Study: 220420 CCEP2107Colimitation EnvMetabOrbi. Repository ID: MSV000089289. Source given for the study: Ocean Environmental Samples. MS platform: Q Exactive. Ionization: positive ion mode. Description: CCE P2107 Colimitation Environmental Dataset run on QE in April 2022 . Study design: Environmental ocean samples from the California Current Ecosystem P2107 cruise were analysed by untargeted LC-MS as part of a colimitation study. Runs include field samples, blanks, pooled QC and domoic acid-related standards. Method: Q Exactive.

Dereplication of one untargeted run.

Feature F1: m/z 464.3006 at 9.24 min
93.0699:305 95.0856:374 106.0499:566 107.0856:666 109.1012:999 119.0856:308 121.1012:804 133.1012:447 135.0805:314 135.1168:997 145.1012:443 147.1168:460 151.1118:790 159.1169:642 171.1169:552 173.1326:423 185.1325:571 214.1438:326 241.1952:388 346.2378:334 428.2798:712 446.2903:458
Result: Ion formula C26H42NO6+; adduct and structure open.
Fragment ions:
446.2903: C26H40NO5+
428.2798: C26H38NO4+
346.2378: C21H32NO3+
241.1952: C18H25+
214.1438: C11H20NO3+
185.1325: C14H17+
173.1326: C13H17+
171.1169: C13H15+
159.1169: C12H15+
151.1118: C10H15O+
147.1168: C11H15+
145.1012: C11H13+
135.1168: C10H15+
135.0805: C9H11O+
133.1012: C10H13+
121.1012: C9H13+
119.0856: C9H11+
109.1012: C8H13+
107.0856: C8H11+
106.0499: C3H8NO3+
95.0856: C7H11+
93.0699: C7H9+

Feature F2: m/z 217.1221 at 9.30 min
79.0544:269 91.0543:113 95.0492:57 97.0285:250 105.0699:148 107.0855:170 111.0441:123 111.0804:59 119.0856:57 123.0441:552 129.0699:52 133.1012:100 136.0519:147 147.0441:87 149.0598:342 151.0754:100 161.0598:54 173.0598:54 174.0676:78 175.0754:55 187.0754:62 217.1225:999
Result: Ion formula C14H17O2+; adduct and structure open.
Fragment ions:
217.1225: precursor
187.0754: C12H11O2+
175.0754: C11H11O2+
174.0676: C11H10O2+•
173.0598: C11H9O2+
161.0598: C10H9O2+
151.0754: C9H11O2+
149.0598: C9H9O2+
147.0441: C9H7O2+
136.0519: C8H8O2+•
133.1012: C10H13+
129.0699: C10H9+
123.0441: C7H7O2+
119.0856: C9H11+
111.0804: C7H11O+
111.0441: C6H7O2+
107.0855: C8H11+
105.0699: C8H9+
97.0285: C5H5O2+
95.0492: C6H7O+
91.0543: C7H7+
79.0544: C6H7+

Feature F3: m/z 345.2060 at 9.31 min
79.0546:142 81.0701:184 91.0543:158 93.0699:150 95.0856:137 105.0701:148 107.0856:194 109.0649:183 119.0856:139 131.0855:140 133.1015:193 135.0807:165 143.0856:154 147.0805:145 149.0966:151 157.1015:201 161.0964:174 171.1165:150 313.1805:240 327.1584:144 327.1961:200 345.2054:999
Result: Ion formula C21H29O4+; adduct and structure open.
Fragment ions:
345.2054: precursor
327.1961: C21H27O3+
313.1805: C20H25O3+
171.1165: C13H15+
161.0964: C11H13O+
157.1015: C12H13+
149.0966: C10H13O+
147.0805: C10H11O+
143.0856: C11H11+
135.0807: C9H11O+
133.1015: C10H13+
131.0855: C10H11+
119.0856: C9H11+
109.0649: C7H9O+
107.0856: C8H11+
105.0701: C8H9+
95.0856: C7H11+
93.0699: C7H9+
91.0543: C7H7+
81.0701: C6H9+
79.0546: C6H7+

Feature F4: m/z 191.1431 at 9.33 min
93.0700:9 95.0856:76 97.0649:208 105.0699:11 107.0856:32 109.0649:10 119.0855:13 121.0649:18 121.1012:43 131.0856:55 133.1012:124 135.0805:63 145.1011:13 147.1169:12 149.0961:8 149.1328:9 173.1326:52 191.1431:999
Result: Likely formula C13H18O ([M+H]+, ion C13H19O+).
Fragment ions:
191.1431: precursor
173.1326: C13H17+
149.1328: C11H17+
149.0961: C10H13O+
147.1169: C11H15+
145.1011: C11H13+
135.0805: C9H11O+
133.1012: C10H13+
131.0856: C10H11+
121.1012: C9H13+
121.0649: C8H9O+
119.0855: C9H11+
109.0649: C7H9O+
107.0856: C8H11+
105.0699: C8H9+
97.0649: C6H9O+
95.0856: C7H11+
93.0700: C7H9+
Ranked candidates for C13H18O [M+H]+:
4a,5,6-trimethyl-3,4,5,6-tetrahydronaphthalen-2-one, CC1C=CC2=CC(=O)CCC2(C)C1C: 11%
4a,6,6-trimethyl-4,5-dihydro-3H-naphthalen-2-one, CC1(C)C=CC2=CC(=O)CCC2(C)C1: 11%
other: 78%

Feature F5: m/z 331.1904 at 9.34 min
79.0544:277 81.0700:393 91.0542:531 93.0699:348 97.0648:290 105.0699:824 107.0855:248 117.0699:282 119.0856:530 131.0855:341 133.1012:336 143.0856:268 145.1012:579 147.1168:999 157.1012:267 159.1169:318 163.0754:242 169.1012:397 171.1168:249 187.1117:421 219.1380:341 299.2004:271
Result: Ion formula C20H27O4+; adduct and structure open.
Fragment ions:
219.1380: C14H19O2+
187.1117: C13H15O+
171.1168: C13H15+
169.1012: C13H13+
163.0754: C10H11O2+
159.1169: C12H15+
157.1012: C12H13+
147.1168: C11H15+
145.1012: C11H13+
143.0856: C11H11+
133.1012: C10H13+
131.0855: C10H11+
119.0856: C9H11+
117.0699: C9H9+
107.0855: C8H11+
105.0699: C8H9+
97.0648: C6H9O+
93.0699: C7H9+
91.0542: C7H7+
81.0700: C6H9+
79.0544: C6H7+

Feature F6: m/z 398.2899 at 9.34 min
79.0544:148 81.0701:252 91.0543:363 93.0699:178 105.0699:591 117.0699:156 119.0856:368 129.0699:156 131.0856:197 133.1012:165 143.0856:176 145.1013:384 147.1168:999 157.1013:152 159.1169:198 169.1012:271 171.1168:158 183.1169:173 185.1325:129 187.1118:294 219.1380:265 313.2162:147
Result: Likely formula C22H36O5 ([M+NH4]+, ion C22H40NO5+).
Fragment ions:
313.2162: C21H29O2+
187.1118: C13H15O+
185.1325: C14H17+
183.1169: C14H15+
171.1168: C13H15+
169.1012: C13H13+
159.1169: C12H15+
157.1013: C12H13+
147.1168: C11H15+
145.1013: C11H13+
143.0856: C11H11+
133.1012: C10H13+
131.0856: C10H11+
129.0699: C10H9+
119.0856: C9H11+
117.0699: C9H9+
105.0699: C8H9+
93.0699: C7H9+
91.0543: C7H7+
81.0701: C6H9+
79.0544: C6H7+

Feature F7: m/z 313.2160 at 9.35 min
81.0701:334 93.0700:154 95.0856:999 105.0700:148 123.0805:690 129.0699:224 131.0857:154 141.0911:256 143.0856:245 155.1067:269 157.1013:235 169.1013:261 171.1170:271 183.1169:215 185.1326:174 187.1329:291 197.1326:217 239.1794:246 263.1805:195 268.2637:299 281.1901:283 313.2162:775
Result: Ion formula C21H29O2+; adduct and structure open.
Fragment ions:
313.2162: precursor
281.1901: C20H25O+
263.1805: C20H23+
239.1794: C18H23+
197.1326: C15H17+
185.1326: C14H17+
183.1169: C14H15+
171.1170: C13H15+
169.1013: C13H13+
157.1013: C12H13+
155.1067: C9H15O2+
143.0856: C11H11+
141.0911: C8H13O2+
131.0857: C10H11+
129.0699: C10H9+
123.0805: C8H11O+
105.0700: C8H9+
95.0856: C7H11+
93.0700: C7H9+
81.0701: C6H9+

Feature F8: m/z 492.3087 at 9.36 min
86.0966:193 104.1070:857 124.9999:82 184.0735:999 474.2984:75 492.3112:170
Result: Fragments are those of a lysophosphatidylcholine. Mass fits LPC 16:2, C24H46NO7P, as [M+H]+. Double-bond position and branching are not determined.
Fragment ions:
492.3112: precursor
474.2984: C24H45NO6P+
184.0735: C5H15NO4P+
124.9999: C2H6O4P+
104.1070: C5H14NO+
86.0966: C5H12N+

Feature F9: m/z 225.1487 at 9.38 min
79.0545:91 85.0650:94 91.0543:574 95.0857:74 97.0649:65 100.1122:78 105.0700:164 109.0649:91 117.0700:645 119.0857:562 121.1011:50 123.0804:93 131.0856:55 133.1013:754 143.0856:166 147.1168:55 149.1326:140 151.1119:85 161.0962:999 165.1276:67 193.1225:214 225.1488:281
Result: Ion formula C13H21O3+; adduct and structure open.
Fragment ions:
225.1488: precursor
193.1225: C12H17O2+
165.1276: C11H17O+
161.0962: C11H13O+
151.1119: C10H15O+
149.1326: C11H17+
147.1168: C11H15+
143.0856: C11H11+
133.1013: C10H13+
131.0856: C10H11+
123.0804: C8H11O+
121.1011: C9H13+
119.0857: C9H11+
117.0700: C9H9+
109.0649: C7H9O+
105.0700: C8H9+
97.0649: C6H9O+
95.0857: C7H11+
91.0543: C7H7+
85.0650: C5H9O+
79.0545: C6H7+

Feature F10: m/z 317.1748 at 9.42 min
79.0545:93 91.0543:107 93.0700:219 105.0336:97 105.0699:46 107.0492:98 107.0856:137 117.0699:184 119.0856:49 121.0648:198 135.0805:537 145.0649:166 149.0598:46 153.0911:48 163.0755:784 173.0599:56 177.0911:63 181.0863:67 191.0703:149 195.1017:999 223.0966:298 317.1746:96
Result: Likely formula C19H24O4 ([M+H]+, ion C19H25O4+).
Fragment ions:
317.1746: precursor
223.0966: C12H15O4+
195.1017: C11H15O3+
191.0703: C11H11O3+
181.0863: C10H13O3+
177.0911: C11H13O2+
173.0599: C11H9O2+
163.0755: C10H11O2+
153.0911: C9H13O2+
149.0598: C9H9O2+
145.0649: C10H9O+
135.0805: C9H11O+
121.0648: C8H9O+
119.0856: C9H11+
117.0699: C9H9+
107.0856: C8H11+
107.0492: C7H7O+
105.0699: C8H9+
105.0336: C7H5O+
93.0700: C7H9+
91.0543: C7H7+
79.0545: C6H7+

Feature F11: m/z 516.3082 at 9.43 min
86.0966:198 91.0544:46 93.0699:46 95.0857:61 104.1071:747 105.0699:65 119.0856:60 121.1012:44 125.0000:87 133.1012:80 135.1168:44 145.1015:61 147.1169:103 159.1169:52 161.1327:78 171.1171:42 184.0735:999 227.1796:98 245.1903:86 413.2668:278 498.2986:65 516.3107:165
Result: Lipid: LPC 18:4 (C26H46NO7P, [M+H]+). Double-bond position and branching are not determined.
Fragment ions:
516.3107: precursor
498.2986: C26H45NO6P+
413.2668: C19H42O7P+
245.1903: C17H25O+
227.1796: C17H23+
184.0735: C5H15NO4P+
171.1171: C13H15+
161.1327: C12H17+
159.1169: C12H15+
147.1169: C11H15+
145.1015: C11H13+
135.1168: C10H15+
133.1012: C10H13+
125.0000: C2H6O4P+
121.1012: C9H13+
119.0856: C9H11+
105.0699: C8H9+
104.1071: C5H14NO+
95.0857: C7H11+
93.0699: C7H9+
91.0544: C7H7+
86.0966: C5H12N+

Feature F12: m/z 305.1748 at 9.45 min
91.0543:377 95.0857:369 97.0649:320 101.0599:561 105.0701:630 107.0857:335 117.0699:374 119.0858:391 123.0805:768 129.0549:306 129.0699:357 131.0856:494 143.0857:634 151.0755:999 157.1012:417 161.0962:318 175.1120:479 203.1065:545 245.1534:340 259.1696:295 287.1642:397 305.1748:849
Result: Ion formula C18H25O4+; adduct and structure open.
Fragment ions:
305.1748: precursor
287.1642: C18H23O3+
259.1696: C17H23O2+
245.1534: C16H21O2+
203.1065: C13H15O2+
175.1120: C12H15O+
161.0962: C11H13O+
157.1012: C12H13+
151.0755: C9H11O2+
143.0857: C11H11+
131.0856: C10H11+
129.0699: C10H9+
129.0549: C6H9O3+
123.0805: C8H11O+
119.0858: C9H11+
117.0699: C9H9+
107.0857: C8H11+
105.0701: C8H9+
101.0599: C5H9O2+
97.0649: C6H9O+
95.0857: C7H11+
91.0543: C7H7+

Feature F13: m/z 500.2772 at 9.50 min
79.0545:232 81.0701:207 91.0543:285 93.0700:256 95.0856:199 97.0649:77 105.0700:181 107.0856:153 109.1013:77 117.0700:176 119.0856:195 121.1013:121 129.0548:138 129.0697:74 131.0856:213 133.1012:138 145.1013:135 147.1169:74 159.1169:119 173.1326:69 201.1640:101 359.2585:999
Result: Lipid: LPE 20:5 (C25H42NO7P, [M+H]+).
Fragment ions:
359.2585: C23H35O3+
201.1640: C15H21+
173.1326: C13H17+
159.1169: C12H15+
147.1169: C11H15+
145.1013: C11H13+
133.1012: C10H13+
131.0856: C10H11+
129.0697: C10H9+
129.0548: C6H9O3+
121.1013: C9H13+
119.0856: C9H11+
117.0700: C9H9+
109.1013: C8H13+
107.0856: C8H11+
105.0700: C8H9+
97.0649: C6H9O+
95.0856: C7H11+
93.0700: C7H9+
91.0543: C7H7+
81.0701: C6H9+
79.0545: C6H7+

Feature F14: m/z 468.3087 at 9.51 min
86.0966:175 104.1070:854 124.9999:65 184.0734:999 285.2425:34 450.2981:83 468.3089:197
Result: [M+H]+ of LPC 14:0, C22H46NO7P (rule-based lipid annotation). The spectrum gives chain length, not branching or attachment site.
Fragment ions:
468.3089: precursor
450.2981: C22H45NO6P+
184.0734: C5H15NO4P+
124.9999: C2H6O4P+
104.1070: C5H14NO+
86.0966: C5H12N+

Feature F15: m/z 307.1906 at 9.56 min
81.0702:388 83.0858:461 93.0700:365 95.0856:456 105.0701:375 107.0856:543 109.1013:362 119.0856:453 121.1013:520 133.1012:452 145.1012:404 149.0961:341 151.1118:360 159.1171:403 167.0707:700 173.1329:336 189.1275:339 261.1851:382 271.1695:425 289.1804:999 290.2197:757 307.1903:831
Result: Ion formula C18H27O4+; adduct and structure open.
Fragment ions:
307.1903: precursor
289.1804: C18H25O3+
271.1695: C18H23O2+
261.1851: C17H25O2+
189.1275: C13H17O+
173.1329: C13H17+
167.0707: C9H11O3+
159.1171: C12H15+
151.1118: C10H15O+
149.0961: C10H13O+
145.1012: C11H13+
133.1012: C10H13+
121.1013: C9H13+
119.0856: C9H11+
109.1013: C8H13+
107.0856: C8H11+
105.0701: C8H9+
95.0856: C7H11+
93.0700: C7H9+
83.0858: C6H11+
81.0702: C6H9+

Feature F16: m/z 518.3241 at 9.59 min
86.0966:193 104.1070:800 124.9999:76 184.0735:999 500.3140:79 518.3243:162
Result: lysophosphatidylcholine; LPC 18:3; C26H48NO7P; [M+H]+. The chain is known only by its carbons and double bonds.
Fragment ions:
518.3243: precursor
500.3140: C26H47NO6P+
184.0735: C5H15NO4P+
124.9999: C2H6O4P+
104.1070: C5H14NO+
86.0966: C5H12N+

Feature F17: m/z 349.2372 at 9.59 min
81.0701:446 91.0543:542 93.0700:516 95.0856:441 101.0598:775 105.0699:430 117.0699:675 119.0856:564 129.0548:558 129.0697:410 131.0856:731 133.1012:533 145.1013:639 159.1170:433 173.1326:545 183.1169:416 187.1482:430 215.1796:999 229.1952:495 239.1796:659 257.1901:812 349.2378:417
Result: Ion formula C21H33O4+; adduct and structure open.
Fragment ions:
349.2378: precursor
257.1901: C18H25O+
239.1796: C18H23+
229.1952: C17H25+
215.1796: C16H23+
187.1482: C14H19+
183.1169: C14H15+
173.1326: C13H17+
159.1170: C12H15+
145.1013: C11H13+
133.1012: C10H13+
131.0856: C10H11+
129.0697: C10H9+
129.0548: C6H9O3+
119.0856: C9H11+
117.0699: C9H9+
105.0699: C8H9+
101.0598: C5H9O2+
95.0856: C7H11+
93.0700: C7H9+
91.0543: C7H7+
81.0701: C6H9+

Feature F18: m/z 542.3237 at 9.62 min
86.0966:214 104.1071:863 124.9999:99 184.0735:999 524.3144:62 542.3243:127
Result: lysophosphatidylcholine; LPC 20:5; C28H48NO7P; [M+H]+.
Fragment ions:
542.3243: precursor
524.3144: C28H47NO6P+
184.0735: C5H15NO4P+
124.9999: C2H6O4P+
104.1071: C5H14NO+
86.0966: C5H12N+

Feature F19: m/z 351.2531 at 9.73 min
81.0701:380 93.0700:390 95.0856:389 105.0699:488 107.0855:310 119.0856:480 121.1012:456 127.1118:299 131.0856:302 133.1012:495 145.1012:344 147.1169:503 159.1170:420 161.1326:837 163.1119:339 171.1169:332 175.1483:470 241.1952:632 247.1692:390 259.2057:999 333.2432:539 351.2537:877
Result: Ion formula C21H35O4+; adduct and structure open.
Fragment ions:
351.2537: precursor
333.2432: C21H33O3+
259.2057: C18H27O+
247.1692: C16H23O2+
241.1952: C18H25+
175.1483: C13H19+
171.1169: C13H15+
163.1119: C11H15O+
161.1326: C12H17+
159.1170: C12H15+
147.1169: C11H15+
145.1012: C11H13+
133.1012: C10H13+
131.0856: C10H11+
127.1118: C8H15O+
121.1012: C9H13+
119.0856: C9H11+
107.0855: C8H11+
105.0699: C8H9+
95.0856: C7H11+
93.0700: C7H9+
81.0701: C6H9+

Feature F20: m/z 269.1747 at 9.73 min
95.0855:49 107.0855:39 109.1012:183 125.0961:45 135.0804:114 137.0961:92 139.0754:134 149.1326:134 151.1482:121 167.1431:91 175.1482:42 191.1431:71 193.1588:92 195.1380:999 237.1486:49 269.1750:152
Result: Likely formula C15H24O4 ([M+H]+, ion C15H25O4+).
Fragment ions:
269.1750: precursor
237.1486: C14H21O3+
195.1380: C12H19O2+
193.1588: C13H21O+
191.1431: C13H19O+
175.1482: C13H19+
167.1431: C11H19O+
151.1482: C11H19+
149.1326: C11H17+
139.0754: C8H11O2+
137.0961: C9H13O+
135.0804: C9H11O+
125.0961: C8H13O+
109.1012: C8H13+
95.0855: C7H11+
